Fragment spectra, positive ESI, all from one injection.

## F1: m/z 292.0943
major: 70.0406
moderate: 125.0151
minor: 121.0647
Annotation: Ion formula C16H15NNaO3+; adduct and structure open. Another ion of the same compound would help confirm this. Elutes at 233 s.
Peak formulas, by exact mass: 121.0647: C8H9O+

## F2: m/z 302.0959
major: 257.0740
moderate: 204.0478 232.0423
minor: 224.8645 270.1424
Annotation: Best formula C15H15N3O2S as [M+H]+; not identified further. Elutes at 225 s.
Peak formulas, by exact mass: 204.0478: C11H10NOS+ loss of C4H6N2O | 232.0423: C12H10NO2S+ loss of C3H6N2 | 257.0740: C14H13N2OS+ loss of CH3NO

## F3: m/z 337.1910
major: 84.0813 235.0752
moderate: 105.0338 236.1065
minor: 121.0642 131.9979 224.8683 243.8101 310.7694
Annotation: Ion formula C21H25N2O2+; adduct and structure open. Elutes at 224 s.
Peak formulas, by exact mass: 84.0813: C5H10N+ | 105.0338: C7H5O+ | 121.0642: C8H9O+ | 235.0752: C16H11O2+ | 236.1065: C16H14NO+

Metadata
Sample origin: Escherichia coli
Acquired on: Q Exactive HF
Study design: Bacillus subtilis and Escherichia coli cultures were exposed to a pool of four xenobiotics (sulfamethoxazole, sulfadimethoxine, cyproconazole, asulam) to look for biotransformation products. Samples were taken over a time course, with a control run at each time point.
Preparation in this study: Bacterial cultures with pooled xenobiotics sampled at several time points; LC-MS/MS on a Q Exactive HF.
Time: time point 9
Method: Q Exactive HF
Treatment: control (no xenobiotics)
Dataset: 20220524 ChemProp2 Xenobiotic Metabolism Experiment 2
